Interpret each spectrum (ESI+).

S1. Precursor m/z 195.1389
- {79.0553, 21%} [C6H7+ loss of C6H12O2]
- {81.0710, 25%} [C6H9+ loss of C6H10O2]
- {91.0552, 22%} [C7H7+ loss of C5H12O2]
- {93.0709, 56%} [C7H9+ loss of C5H10O2]
- {95.0865, 33%} [C7H11+ loss of C5H8O2]
- {97.0658, 28%} [C6H9O+ loss of C6H10O]
- {107.0864, 47%} [C8H11+ loss of C4H8O2]
- {109.1021, 29%} [C8H13+ loss of C4H6O2]
- {111.0814, 42%} [C7H11O+ loss of C5H8O]
- {113.9645, 52%}
- {119.0863, 92%} [C9H11+ loss of C3H8O2]
- {121.1020, 45%}
- {123.0812, 86%}
- {131.9750, 43%}
- {133.1019, 24%}
- {135.0812, 33%}
- {135.1175, 100%} [C10H15+ loss of C2H4O2]
- {137.0967, 59%} [C9H13O+ loss of C3H6O]
- {149.1332, 40%} [C11H17+ loss of CH2O2]
- {159.1175, 38%} [C12H15+ loss of 2 H2O]
- {177.1281, 80%} [C12H17O+ loss of H2O]
- {195.1390, 99%} [C12H19O2+ (precursor)]
ID: Composition C12H19O2+; not identified further. Estimated probability 1.00. RT = 526 s

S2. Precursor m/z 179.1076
- {67.0554, 8%} [C5H7+ loss of C6H8O2]
- {81.0710, 15%} [C6H9+ loss of C5H6O2]
- {91.0553, 15%} [C7H7+ loss of C4H8O2]
- {93.0709, 15%} [C7H9+ loss of C4H6O2]
- {95.0502, 11%} [C6H7O+ loss of C5H8O]
- {95.0866, 16%} [C7H11+ loss of C4H4O2]
- {105.0709, 26%} [C8H9+ loss of C3H6O2]
- {107.0865, 16%} [C8H11+ loss of C3H4O2]
- {109.0658, 13%} [C7H9O+ loss of C4H6O]
- {109.1021, 13%} [C8H13+ loss of C3H2O2]
- {119.0864, 29%} [C9H11+ loss of C2H4O2]
- {121.0657, 10%} [C8H9O+ loss of C3H6O]
- {121.1021, 15%}
- {123.0813, 10%}
- {123.1177, 9%} [C9H15+ loss of C2O2]
- {133.1019, 65%}
- {135.0811, 8%}
- {137.0968, 54%} [C9H13O+ loss of C2H2O]
- {151.1125, 60%} [C10H15O+ loss of CO]
- {161.0969, 37%} [C11H13O+ loss of H2O]
- {161.1332, 10%}
- {179.1075, 100%} [C11H15O2+ (precursor)]
ID: Composition C11H15O2+; not identified further. Estimated probability 1.00. RT = 537 s

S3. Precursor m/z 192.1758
- {81.0710, 3%} [C6H9+ loss of C7H13N]
- {91.0552, 3%} [C7H7+ loss of C6H15N]
- {93.0709, 4%} [C7H9+ loss of C6H13N]
- {95.0865, 4%} [C7H11+ loss of C6H11N]
- {105.0708, 5%} [C8H9+ loss of C5H13N]
- {107.0864, 6%} [C8H11+ loss of C5H11N]
- {109.0658, 3%}
- {109.1021, 4%} [C8H13+ loss of C5H9N]
- {119.0864, 6%} [C9H11+ loss of C4H11N]
- {121.1020, 4%}
- {123.0814, 4%}
- {133.1019, 8%}
- {135.0812, 4%}
- {135.1175, 3%} [C10H15+ loss of C3H7N]
- {147.1175, 7%} [C11H15+ loss of C2H7N]
- {150.0275, 7%}
- {151.0762, 3%}
- {151.1125, 7%}
- {173.1333, 3%}
- {175.1127, 5%}
- {175.1491, 4%} [C13H19+ loss of NH3]
- {192.1756, 100%} [C13H22N+ (precursor)]
ID: Composition C13H22N+; not identified further. Estimated probability 0.99. RT = 534 s

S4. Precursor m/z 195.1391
- {81.0710, 30%} [C6H9+ loss of C6H10O2]
- {90.9487, 21%}
- {93.0709, 47%} [C7H9+ loss of C5H10O2]
- {95.0502, 58%} [C6H7O+ loss of C6H12O]
- {95.0866, 35%} [C7H11+ loss of C5H8O2]
- {107.0865, 56%} [C8H11+ loss of C4H8O2]
- {109.1022, 32%} [C8H13+ loss of C4H6O2]
- {111.0814, 28%} [C7H11O+ loss of C5H8O]
- {113.9646, 97%}
- {119.0864, 36%} [C9H11+ loss of C3H8O2]
- {121.1020, 67%}
- {123.0813, 27%}
- {131.9750, 78%}
- {135.0812, 49%}
- {135.1175, 64%} [C10H15+ loss of C2H4O2]
- {137.0967, 100%} [C9H13O+ loss of C3H6O]
- {149.0969, 27%} [C10H13O+ loss of C2H6O]
- {149.1332, 26%} [C11H17+ loss of CH2O2]
- {153.0918, 52%} [C9H13O2+ loss of C3H6]
- {159.1176, 22%} [C12H15+ loss of 2 H2O]
- {177.1282, 49%} [C12H17O+ loss of H2O]
- {195.1391, 83%} [C12H19O2+ (precursor)]
ID: Likely formula C12H18O2 ([M+H]+, ion C12H19O2+). Estimated probability 0.90. RT = 537 s

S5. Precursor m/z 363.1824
- {55.0554, 43%} [C4H7+]
- {67.0554, 51%} [C5H7+]
- {69.0710, 69%} [C5H9+]
- {81.0710, 87%} [C6H9+]
- {83.0866, 44%} [C6H11+]
- {93.0709, 58%} [C7H9+]
- {95.0865, 100%} [C7H11+]
- {97.0657, 41%} [C6H9O+]
- {105.0709, 40%} [C8H9+]
- {107.0864, 65%} [C8H11+]
- {109.0657, 40%} [C7H9O+]
- {109.1022, 72%} [C8H13+]
- {119.0863, 55%} [C9H11+]
- {121.1019, 60%}
- {123.0811, 46%}
- {125.0969, 37%} [C8H13O+]
- {133.1020, 53%}
- {135.0813, 38%}
- {145.1019, 36%} [C11H13+]
- {285.1496, 44%} [C18H21O3+ loss of C2H6O3]
- {345.1710, 41%} [C20H25O5+ loss of H2O]
- {363.1808, 75%} [C20H27O6+ (precursor)]
ID: Likely formula C20H26O6 ([M+H]+, ion C20H27O6+). Estimated probability 0.90. RT = 524 s

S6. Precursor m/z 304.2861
- {56.0507, 7%} [C3H6N+]
- {57.0711, 8%} [C4H9+]
- {58.0664, 8%} [C3H8N+]
- {71.0867, 6%} [C5H11+]
- {74.0612, 12%} [C3H8NO+]
- {81.0711, 4%} [C6H9+]
- {85.1023, 3%} [C6H13+]
- {88.0768, 8%} [C4H10NO+]
- {95.0866, 4%} [C7H11+]
- {107.0866, 4%} [C8H11+ loss of C9H27NO3]
- {109.0656, 4%} [C7H9O+ loss of C10H29NO2]
- {118.0870, 5%} [C5H12NO2+ loss of C12H26O]
- {119.0864, 4%} [C9H11+ loss of C8H27NO3]
- {122.0821, 19%} [C4H12NO3+ loss of C13H26]
- {173.1333, 3%}
- {245.1171, 3%}
- {245.1553, 4%}
- {256.2647, 31%} [C16H34NO+ loss of CH4O2]
- {257.2675, 4%}
- {259.1701, 4%}
- {287.1661, 5%}
- {304.2865, 100%} [C17H38NO3+ (precursor)]
ID: Composition C17H38NO3+; not identified further. Estimated probability 0.90. RT = 537 s

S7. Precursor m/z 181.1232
- {57.0711, 12%} [C4H9+ loss of C7H8O2]
- {67.0554, 11%} [C5H7+ loss of C6H10O2]
- {79.0553, 15%} [C6H7+ loss of C5H10O2]
- {81.0710, 13%} [C6H9+ loss of C5H8O2]
- {93.0709, 35%} [C7H9+ loss of C4H8O2]
- {95.0866, 18%} [C7H11+ loss of C4H6O2]
- {107.0865, 35%} [C8H11+ loss of C3H6O2]
- {111.0450, 40%} [C6H7O2+ loss of C5H10]
- {111.0814, 15%} [C7H11O+ loss of C4H6O]
- {121.0656, 15%} [C8H9O+ loss of C3H8O]
- {121.1020, 35%}
- {123.0813, 36%}
- {125.0605, 35%} [C7H9O2+ loss of C4H8]
- {135.0812, 46%}
- {135.1176, 20%} [C10H15+ loss of CH2O2]
- {139.0760, 20%} [C8H11O2+ loss of C3H6]
- {139.1123, 11%} [C9H15O+ loss of C2H2O]
- {145.1018, 13%} [C11H13+ loss of 2 H2O]
- {153.0918, 35%} [C9H13O2+ loss of C2H4]
- {163.0760, 12%}
- {163.1125, 31%} [C11H15O+ loss of H2O]
- {181.1231, 100%} [C11H17O2+ (precursor)]
ID: Composition C11H17O2+; not identified further. Estimated probability 1.00. RT = 533 s

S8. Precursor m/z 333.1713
- {69.0711, 25%} [C5H9+]
- {81.0710, 34%} [C6H9+]
- {93.0709, 29%} [C7H9+]
- {95.0866, 45%} [C7H11+]
- {107.0865, 40%} [C8H11+]
- {109.0660, 35%} [C7H9O+]
- {109.1021, 31%} [C8H13+]
- {119.0864, 34%} [C9H11+]
- {121.1021, 30%}
- {123.0812, 33%}
- {133.1019, 33%}
- {145.1020, 32%} [C11H13+ loss of C8H12O5]
- {157.1020, 27%} [C12H13+ loss of C7H12O5]
- {159.1176, 27%} [C12H15+ loss of C7H10O5]
- {161.0968, 30%} [C11H13O+ loss of C8H12O4]
- {171.1172, 26%} [C13H15+ loss of C6H10O5]
- {255.1393, 30%} [C17H19O2+ loss of C2H6O3]
- {273.1503, 31%} [C17H21O3+ loss of C2H4O2]
- {287.1656, 32%} [C18H23O3+ loss of CH2O2]
- {315.1605, 53%} [C19H23O4+ loss of H2O]
- {315.1978, 33%}
- {333.1717, 100%} [C19H25O5+ (precursor)]
ID: Composition C19H25O5+; not identified further. Estimated probability 0.97. RT = 542 s

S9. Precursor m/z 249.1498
- {93.0710, 15%} [C7H9+ loss of C8H12O3]
- {95.0865, 20%} [C7H11+ loss of C8H10O3]
- {105.0709, 19%} [C8H9+ loss of C7H12O3]
- {107.0865, 21%} [C8H11+ loss of C7H10O3]
- {109.0659, 14%} [C7H9O+ loss of C8H12O2]
- {119.0864, 22%} [C9H11+ loss of C6H10O3]
- {121.1022, 17%}
- {133.1018, 20%}
- {137.0969, 15%} [C9H13O+ loss of C6H8O2]
- {145.1019, 19%} [C11H13+ loss of C4H8O3]
- {147.0812, 16%} [C10H11O+ loss of C5H10O2]
- {147.1176, 16%} [C11H15+ loss of C4H6O3]
- {161.0969, 19%} [C11H13O+ loss of C4H8O2]
- {171.1179, 16%} [C13H15+ loss of C2H6O3]
- {175.1128, 22%} [C12H15O+ loss of C3H6O2]
- {185.1334, 15%} [C14H17+ loss of CH2O2 + H2O]
- {189.0918, 23%} [C12H13O2+ loss of C3H8O]
- {189.1281, 39%} [C13H17O+ loss of C2H4O2]
- {203.1078, 16%} [C13H15O2+ loss of C2H6O]
- {203.1441, 28%} [C14H19O+ loss of CH2O2]
- {231.1389, 45%} [C15H19O2+ loss of H2O]
- {249.1498, 100%} [C15H21O3+ (precursor)]
ID: Composition C15H21O3+; not identified further. Estimated probability 1.00. RT = 528 s

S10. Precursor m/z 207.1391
- {69.0711, 20%} [C5H9+ loss of C8H10O2]
- {81.0710, 21%} [C6H9+ loss of C7H10O2]
- {93.0710, 19%} [C7H9+ loss of C6H10O2]
- {95.0865, 22%} [C7H11+ loss of C6H8O2]
- {105.0708, 30%} [C8H9+ loss of C5H10O2]
- {107.0865, 28%} [C8H11+ loss of C5H8O2]
- {109.1021, 21%} [C8H13+ loss of C5H6O2]
- {119.0863, 44%} [C9H11+ loss of C4H8O2]
- {121.1021, 26%}
- {123.0813, 23%}
- {133.1020, 42%}
- {147.0811, 34%} [C10H11O+ loss of C3H8O]
- {147.1176, 52%} [C11H15+ loss of C2H4O2]
- {149.0605, 24%} [C9H9O2+ loss of C4H10]
- {149.0969, 39%} [C10H13O+ loss of C3H6O]
- {161.0969, 24%} [C11H13O+ loss of C2H6O]
- {161.1332, 38%} [C12H17+ loss of CH2O2]
- {165.0920, 22%} [C10H13O2+ loss of C3H6]
- {165.1282, 42%} [C11H17O+ loss of C2H2O]
- {189.0919, 22%}
- {189.1283, 35%} [C13H17O+ loss of H2O]
- {207.1388, 100%} [C13H19O2+ (precursor)]
ID: Composition C13H19O2+; not identified further. Estimated probability 0.99. RT = 544 s

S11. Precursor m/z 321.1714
- {69.0711, 24%} [C5H9+]
- {81.0711, 25%} [C6H9+]
- {93.0710, 26%} [C7H9+]
- {95.0866, 40%} [C7H11+]
- {97.0658, 25%} [C6H9O+]
- {107.0865, 35%} [C8H11+]
- {109.0658, 25%} [C7H9O+]
- {109.1021, 34%} [C8H13+]
- {119.0864, 27%} [C9H11+]
- {121.1020, 28%}
- {123.0814, 29%}
- {133.1020, 26%}
- {135.0815, 24%}
- {145.1020, 26%} [C11H13+ loss of C7H12O5]
- {149.0972, 24%} [C10H13O+ loss of C8H12O4]
- {159.1177, 22%} [C12H15+ loss of C6H10O5]
- {187.1127, 21%} [C13H15O+ loss of C5H10O4]
- {243.1390, 22%} [C16H19O2+ loss of C2H6O3]
- {261.1493, 26%} [C16H21O3+ loss of C2H4O2]
- {303.1619, 33%} [C18H23O4+ loss of H2O]
- {304.2278, 22%}
- {321.1715, 100%} [C18H25O5+ (precursor)]
ID: Composition C18H25O5+; not identified further. Estimated probability 0.97. RT = 545 s

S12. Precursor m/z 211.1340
- {81.0709, 11%} [C6H9+ loss of C6H10O3]
- {93.0709, 11%} [C7H9+ loss of C5H10O3]
- {95.0866, 11%} [C7H11+ loss of C5H8O3]
- {97.0659, 10%} [C6H9O+ loss of C6H10O2]
- {105.0709, 13%} [C8H9+ loss of C4H10O3]
- {107.0865, 16%} [C8H11+ loss of C4H8O3]
- {109.0657, 10%} [C7H9O+ loss of C5H10O2]
- {109.1021, 16%} [C8H13+ loss of C4H6O3]
- {119.0864, 17%} [C9H11+ loss of C3H8O3]
- {123.0812, 12%}
- {123.1176, 13%} [C9H15+ loss of C3H4O3]
- {133.1019, 42%}
- {137.0967, 12%} [C9H13O+ loss of C3H6O2]
- {147.1175, 15%} [C11H15+ loss of CH2O2 + H2O]
- {151.1125, 100%} [C10H15O+ loss of C2H4O2]
- {152.1162, 8%}
- {161.0968, 17%} [C11H13O+ loss of CH6O2]
- {165.1282, 9%} [C11H17O+ loss of CH2O2]
- {179.1075, 94%} [C11H15O2+ loss of CH4O]
- {180.1109, 9%}
- {193.1233, 15%} [C12H17O2+ loss of H2O]
- {211.1337, 42%} [C12H19O3+ (precursor)]
ID: Composition C12H19O3+; not identified further. Estimated probability 1.00. RT = 540 s

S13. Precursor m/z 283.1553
- {59.0504, 48%} [C3H7O+]
- {67.0554, 23%} [C5H7+]
- {81.0346, 22%} [C5H5O+]
- {81.0711, 29%} [C6H9+]
- {93.0709, 30%} [C7H9+ loss of C8H14O5]
- {95.0866, 32%} [C7H11+ loss of C8H12O5]
- {107.0864, 30%} [C8H11+ loss of C7H12O5]
- {109.0294, 100%} [C6H5O2+ loss of C9H18O3]
- {109.0657, 26%} [C7H9O+ loss of C8H14O4]
- {109.1022, 33%} [C8H13+ loss of C7H10O5]
- {111.0450, 34%} [C6H7O2+ loss of C9H16O3]
- {119.0865, 22%} [C9H11+ loss of C6H12O5]
- {121.1022, 31%}
- {123.0813, 37%}
- {149.0606, 23%} [C9H9O2+ loss of C6H14O3]
- {167.0712, 80%} [C9H11O3+ loss of C6H12O2]
- {191.1076, 28%} [C12H15O2+ loss of C3H8O3]
- {207.1027, 35%} [C12H15O3+ loss of C3H8O2]
- {219.1025, 26%} [C13H15O3+ loss of C2H8O2]
- {219.1383, 22%} [C14H19O2+ loss of CH2O2 + H2O]
- {223.1342, 23%} [C13H19O3+ loss of C2H4O2]
- {283.1549, 24%} [C15H23O5+ (precursor)]
ID: Composition C15H23O5+; not identified further. Estimated probability 1.00. RT = 524 s

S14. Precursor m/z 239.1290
- {59.0503, 32%} [C3H7O+ loss of C10H12O3]
- {81.0710, 36%} [C6H9+ loss of C7H10O4]
- {93.0709, 32%} [C7H9+ loss of C6H10O4]
- {95.0865, 50%} [C7H11+ loss of C6H8O4]
- {105.0345, 57%} [C7H5O+ loss of C6H14O3]
- {107.0865, 44%} [C8H11+ loss of C5H8O4]
- {109.1021, 41%} [C8H13+ loss of C5H6O4]
- {119.0864, 42%} [C9H11+ loss of C4H8O4]
- {121.1020, 38%}
- {123.0812, 63%}
- {133.1019, 43%}
- {135.1175, 32%} [C10H15+ loss of C3H4O4]
- {137.0968, 41%} [C9H13O+ loss of C4H6O3]
- {161.0969, 44%} [C11H13O+ loss of C2H6O3]
- {163.0761, 52%} [C10H11O2+ loss of C3H8O2]
- {165.0919, 31%} [C10H13O2+ loss of C3H6O2]
- {179.1076, 100%} [C11H15O2+ loss of C2H4O2]
- {193.1236, 32%} [C12H17O2+ loss of CH2O2]
- {207.1026, 36%} [C12H15O3+ loss of CH4O]
- {221.1176, 32%} [C13H17O3+ loss of H2O]
- {221.1539, 45%}
- {239.1289, 45%} [C13H19O4+ (precursor)]
ID: Likely formula C13H18O4 ([M+H]+, ion C13H19O4+). Estimated probability 0.91. RT = 535 s

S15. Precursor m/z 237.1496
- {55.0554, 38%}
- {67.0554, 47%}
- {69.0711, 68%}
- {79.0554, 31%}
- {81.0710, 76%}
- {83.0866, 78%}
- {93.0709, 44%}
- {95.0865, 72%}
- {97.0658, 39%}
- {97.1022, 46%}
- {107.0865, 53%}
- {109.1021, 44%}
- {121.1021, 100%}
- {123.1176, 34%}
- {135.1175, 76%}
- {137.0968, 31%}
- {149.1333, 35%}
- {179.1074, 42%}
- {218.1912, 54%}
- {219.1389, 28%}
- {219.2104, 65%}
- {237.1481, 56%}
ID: Not annotated. RT = 538 s

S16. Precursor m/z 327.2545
- {57.0347, 24%} [C3H5O+]
- {57.0711, 29%} [C4H9+]
- {67.0554, 50%} [C5H7+]
- {69.0710, 44%} [C5H9+]
- {81.0710, 80%} [C6H9+]
- {83.0867, 37%} [C6H11+]
- {93.0710, 23%} [C7H9+]
- {95.0866, 100%} [C7H11+]
- {97.1022, 21%} [C7H13+]
- {107.0865, 23%} [C8H11+]
- {109.1021, 57%} [C8H13+]
- {119.0864, 20%} [C9H11+]
- {121.1020, 27%}
- {123.0813, 22%}
- {123.1176, 26%} [C9H15+]
- {133.1019, 21%}
- {142.1599, 25%}
- {172.1340, 45%}
- {186.1499, 24%}
- {207.1022, 23%}
- {217.1961, 22%} [C16H25+ loss of C3H10O4]
- {327.2543, 51%} [C19H35O4+ (precursor)]
ID: Composition C19H35O4+; not identified further. Estimated probability 1.00. RT = 538 s

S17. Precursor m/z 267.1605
- {69.0710, 29%} [C5H9+ loss of C10H14O4]
- {81.0710, 28%} [C6H9+ loss of C9H14O4]
- {93.0709, 32%} [C7H9+ loss of C8H14O4]
- {95.0865, 43%} [C7H11+ loss of C8H12O4]
- {97.0658, 49%} [C6H9O+ loss of C9H14O3]
- {107.0865, 27%} [C8H11+ loss of C7H12O4]
- {109.0658, 41%} [C7H9O+ loss of C8H14O3]
- {109.1021, 32%} [C8H13+ loss of C7H10O4]
- {119.0864, 32%} [C9H11+ loss of C6H12O4]
- {121.1021, 37%}
- {123.0813, 67%}
- {133.1018, 26%}
- {139.0758, 31%} [C8H11O2+ loss of C7H12O2]
- {151.0760, 30%} [C9H11O2+ loss of C6H12O2]
- {169.0868, 26%} [C9H13O3+ loss of C6H10O]
- {189.1283, 53%} [C13H17O+ loss of C2H6O3]
- {193.1231, 35%} [C12H17O2+ loss of C3H6O2]
- {207.1387, 100%} [C13H19O2+ loss of C2H4O2]
- {217.1233, 48%} [C14H17O2+ loss of CH6O2]
- {235.1339, 96%} [C14H19O3+ loss of CH4O]
- {249.1495, 43%} [C15H21O3+ loss of H2O]
- {267.1599, 93%} [C15H23O4+ (precursor)]
ID: Composition C15H23O4+; not identified further. Estimated probability 1.00. RT = 538 s

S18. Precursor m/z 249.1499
- {59.0504, 59%} [C3H7O+ loss of C12H14O2]
- {81.0710, 19%} [C6H9+ loss of C9H12O3]
- {93.0711, 16%} [C7H9+ loss of C8H12O3]
- {95.0866, 19%} [C7H11+ loss of C8H10O3]
- {105.0709, 17%} [C8H9+ loss of C7H12O3]
- {107.0865, 21%} [C8H11+ loss of C7H10O3]
- {109.0658, 16%} [C7H9O+ loss of C8H12O2]
- {109.1022, 20%} [C8H13+ loss of C7H8O3]
- {119.0864, 24%} [C9H11+ loss of C6H10O3]
- {121.1021, 22%}
- {133.1019, 22%}
- {137.0606, 19%} [C8H9O2+ loss of C7H12O]
- {147.0813, 16%} [C10H11O+ loss of C5H10O2]
- {147.1177, 19%} [C11H15+ loss of C4H6O3]
- {161.0969, 19%} [C11H13O+ loss of C4H8O2]
- {161.1334, 19%} [C12H17+ loss of C3H4O3]
- {175.1127, 19%} [C12H15O+ loss of C3H6O2]
- {189.0918, 27%} [C12H13O2+ loss of C3H8O]
- {189.1283, 32%} [C13H17O+ loss of C2H4O2]
- {203.1441, 23%} [C14H19O+ loss of CH2O2]
- {231.1390, 49%} [C15H19O2+ loss of H2O]
- {249.1499, 100%} [C15H21O3+ (precursor)]
ID: Composition C15H21O3+; not identified further. Estimated probability 1.00. RT = 539 s

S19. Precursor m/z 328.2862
- {55.0554, 14%} [C4H7+]
- {57.0711, 16%} [C4H9+]
- {67.0554, 23%} [C5H7+]
- {69.0711, 31%} [C5H9+]
- {81.0710, 35%} [C6H9+]
- {83.0867, 21%} [C6H11+]
- {93.0710, 13%} [C7H9+]
- {95.0866, 43%} [C7H11+]
- {97.1022, 20%} [C7H13+]
- {107.0865, 16%} [C8H11+]
- {109.1022, 26%} [C8H13+]
- {121.1020, 24%}
- {123.1177, 14%} [C9H15+]
- {128.1442, 50%}
- {135.1176, 17%} [C10H15+ loss of C9H23NO3]
- {140.1077, 36%}
- {142.1598, 49%}
- {154.1232, 14%} [C9H16NO+ loss of C10H22O2]
- {172.1341, 100%} [C9H18NO2+ loss of C10H20O]
- {186.1499, 40%} [C10H20NO2+ loss of C9H18O]
- {219.2118, 13%} [C16H27+ loss of C3H11NO3]
- {237.2226, 12%} [C16H29O+ loss of C3H9NO2]
ID: Composition C19H38NO3+; not identified further. Estimated probability 0.98. RT = 529 s

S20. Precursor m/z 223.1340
- {67.0554, 23%} [C5H7+ loss of C8H12O3]
- {81.0710, 40%} [C6H9+ loss of C7H10O3]
- {93.0709, 48%} [C7H9+ loss of C6H10O3]
- {95.0865, 40%} [C7H11+ loss of C6H8O3]
- {107.0865, 41%} [C8H11+ loss of C5H8O3]
- {109.1020, 20%} [C8H13+ loss of C5H6O3]
- {111.0449, 23%} [C6H7O2+ loss of C7H12O]
- {121.0656, 24%} [C8H9O+ loss of C5H10O2]
- {121.1020, 29%}
- {123.0813, 28%}
- {135.0812, 25%}
- {135.1176, 21%} [C10H15+ loss of C3H4O3]
- {145.1019, 21%} [C11H13+ loss of C2H6O3]
- {149.0968, 28%} [C10H13O+ loss of C3H6O2]
- {149.1332, 20%} [C11H17+ loss of C2H2O3]
- {163.1124, 40%} [C11H15O+ loss of C2H4O2]
- {165.0556, 32%}
- {165.0918, 62%} [C10H13O2+ loss of C3H6O]
- {173.1333, 20%}
- {177.1282, 29%} [C12H17O+ loss of CH2O2]
- {205.1232, 34%}
- {223.1325, 100%} [C13H19O3+ (precursor)]
ID: Level 3: related to the [M+H]+ ion of Eremofortin B, C=C(C)C1CC2(C)C(=CC1=O)C1OC1C(O)C2C, with -C2H2 (-26.0157 Da). Ion C13H19O3+, neutral C13H18O3. The link is tentative. RT = 526 s

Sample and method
Source given for the study: environmental samples
This injection: material: algae extract 45% in marine DOM; extract: PPL solid-phase extraction; method: laboratory 12
Study: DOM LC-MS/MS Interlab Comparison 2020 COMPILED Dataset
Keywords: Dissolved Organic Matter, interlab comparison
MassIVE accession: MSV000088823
